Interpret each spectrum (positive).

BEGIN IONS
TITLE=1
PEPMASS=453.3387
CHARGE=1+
81.070 38 C6H9+
95.086 68 C7H11+
107.085 67 C8H11+
109.101 50 C8H13+
119.087 68
121.101 51 C9H13+
133.101 56 C10H13+
145.101 59 C11H13+
159.117 76 C12H15+
173.132 51 C13H17+
175.148 43 C13H19+
187.148 99 C14H19+
189.164 73 C14H21+
201.164 94 C15H21+
205.159 100 C14H21O+
213.164 41 C16H21+
219.174 56 C15H23O+
407.332 68 C29H43O+ loss of CH2O2
END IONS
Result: Tentative composition C30H45O3+. Another ion of the same compound would help confirm this. Confidence 0.54. RT = 4.6 min

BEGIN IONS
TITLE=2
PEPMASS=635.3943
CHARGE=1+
89.060 14
95.086 18 C7H11+
107.086 16 C8H11+
109.101 14 C8H13+
119.086 19 C9H11+
121.101 14 C9H13+
123.044 20 C7H7O2+
133.103 15
145.101 14 C11H13+
147.044 100 C9H7O2+
159.117 15 C12H15+
165.055 24 C9H9O3+
175.148 16 C13H19+
187.148 29 C14H19+
189.164 21 C14H21+
201.164 31 C15H21+
213.164 15 C16H21+
407.331 18 C29H43O+
END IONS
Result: Likely formula C39H54O7 ([M+H]+, ion C39H55O7+). Confidence 0.96. RT = 5.2 min.
Ranked candidates for C39H54O7 [M+H]+: 3-O-trans-p-coumaroyltormentic acid, CC1CCC2(C(=O)O)CCC3(C)C(=CCC4C5(C)CC(O)C(OC(=O)C=Cc6ccc(O)cc6)C(C)(C)C5CCC43C)C2C1(C)O (10%); not listed (90%)

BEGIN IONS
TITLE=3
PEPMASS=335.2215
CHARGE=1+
81.071 27 C6H9+
89.060 38
93.070 13 C7H9+
95.086 32 C7H11+
107.086 17 C8H11+
109.101 37 C8H13+
119.087 21 C9H11+
121.102 28
123.118 31
135.118 10 C10H15+
145.103 25
147.119 11
159.118 12
173.135 22
201.164 100 C15H21+
271.210 26
317.216 27
335.219 91 C20H31O4+ (precursor)
END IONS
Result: Likely formula C20H30O4 ([M+H]+, ion C20H31O4+). Confidence 0.92. RT = 4.7 min.
Ranked candidates for C20H30O4 [M+H]+: CC(C)C1(O)C=C2C(=O)CC3C(C)(C(=O)O)CCCC3(C)C2CC1 (8%); CC1(C(=O)O)CCCC2(C)C3CC4OC(C)(C)C4(O)C=C3CCC12 (4%); not listed (88%)

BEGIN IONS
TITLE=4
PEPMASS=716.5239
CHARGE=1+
81.070 35 C6H9+
83.086 9 C6H11+
85.102 8 C6H13+
93.071 8 C7H9+
95.086 37 C7H11+
103.075 36 C5H11O2+
109.101 16 C8H13+
115.076 9 C6H11O2+
117.092 6
119.087 9
123.117 11 C9H15+
161.119 11 C11H15N+•
437.193 45
438.204 9
447.355 8
575.503 100 C37H67O4+
576.506 50
577.509 11
END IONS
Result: PE 34:2, C39H74NO8P, [M+H]+; phosphatidylethanolamine by its class-specific fragments. Sum composition; the individual chains are not resolved. RT = 4.8 min

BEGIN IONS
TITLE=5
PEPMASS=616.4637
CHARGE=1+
89.060 12 C4H9O2+
97.066 4
99.080 8 C6H11O+
101.097 7
115.075 21 C6H11O2+
117.091 100 C6H13O2+
118.096 8
124.082 4
133.086 10 C6H13O3+
175.133 42 C9H19O3+
176.139 7
177.114 5
233.175 17 C12H25O4+
291.221 7
447.355 14
END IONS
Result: PPG (10), CC(O)COC(C)COC(C)COC(C)COC(C)COC(C)COC(C)COC(C)COC(C)COC(C)CO or a close isomer (C30H62O11, [M+NH4]+). Likely class: Organooxygen compounds. Confidence 0.91. RT = 4.5 min.
Ranked candidates for C30H62O11 [M+NH4]+: PPG (10), CC(O)COC(C)COC(C)COC(C)COC(C)COC(C)COC(C)COC(C)COC(C)COC(C)CO (46%); CC(O)COC(C)COC(C)COC(C)COC(C)COCC(C)OCC(C)OCC(C)OCC(C)OCC(C)O (10%); not listed (44%)

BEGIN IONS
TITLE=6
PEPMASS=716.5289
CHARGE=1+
81.070 44 C6H9+
83.086 7 C6H11+
85.102 9 C6H13+
91.055 5 C7H7+
93.071 6 C7H9+
95.085 50 C7H11+
103.039 5 C4H7O3+
109.102 15
119.087 7 C9H11+
123.118 14
135.118 5 C10H15+
140.069 6
147.118 4
239.239 5
447.354 5
575.504 100 C37H67O4+
576.506 54
577.516 10 C37H69O4+
END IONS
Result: The ion is C39H75NO8P+. Likely class: Glycerophospholipids. Confidence 1.00. RT = 4.6 min

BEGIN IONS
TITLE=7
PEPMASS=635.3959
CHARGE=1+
95.086 20 C7H11+
107.085 14 C8H11+
119.085 18 C9H11+
121.101 14 C9H13+
123.044 51 C7H7O2+
145.103 12
147.044 100 C9H7O2+
147.117 15 C11H15+
165.055 60 C9H9O3+
173.133 13 C13H17+
175.148 18 C13H19+
177.164 15 C13H21+
187.148 21 C14H19+
189.164 15 C14H21+
201.164 39 C15H21+
205.159 46 C14H21O+
213.161 17
407.331 16 C29H43O+
END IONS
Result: Likely formula C39H54O7 ([M+H]+, ion C39H55O7+). Confidence 0.96. RT = 5.0 min.
Ranked candidates for C39H54O7 [M+H]+: 3-O-trans-p-coumaroyltormentic acid, CC1CCC2(C(=O)O)CCC3(C)C(=CCC4C5(C)CC(O)C(OC(=O)C=Cc6ccc(O)cc6)C(C)(C)C5CCC43C)C2C1(C)O (10%); not listed (90%)

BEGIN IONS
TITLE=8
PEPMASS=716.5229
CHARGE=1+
81.070 34 C6H9+
83.086 10 C6H11+
85.101 9 C6H13+
87.044 12 C4H7O2+
89.060 29
93.070 9 C7H9+
95.085 35 C7H11+
102.068 11
103.039 10 C4H7O3+
109.101 18 C8H13+
117.091 16 C6H13O2+
123.117 11 C9H15+
133.086 28
177.112 9
447.346 9 C28H47O4+
575.503 100 C37H67O4+
576.507 48
577.510 8
END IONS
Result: Level 3: PE 34:2 | C39H74NO8P | [M+H]+. Only the total of carbons and double bonds is known. RT = 5.3 min

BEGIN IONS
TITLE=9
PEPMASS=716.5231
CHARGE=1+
81.070 34 C6H9+
83.086 12 C6H11+
85.102 10 C6H13+
89.060 4
93.071 5 C7H9+
95.086 28 C7H11+
97.102 5 C7H13+
103.040 4
107.086 4
109.101 19 C8H13+
123.118 16
133.102 8 C10H13+
135.118 4 C10H15+
313.277 3
447.353 4
575.504 100 C37H67O4+
576.507 54
577.518 8 C37H69O4+
END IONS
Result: Lipid: PE 34:2 (C39H74NO8P, [M+H]+). RT = 4.5 min

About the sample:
Organism or sample type: Zea mays with Bacillus subtilis
Mass spectrometer: Q-Exactive
Preparation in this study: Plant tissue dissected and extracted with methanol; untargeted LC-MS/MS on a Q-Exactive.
Treatment: Bacillus subtilis inoculation
Material: corn plant tissue
Extract: methanol
Project: Corn-Bacillus Interaction V
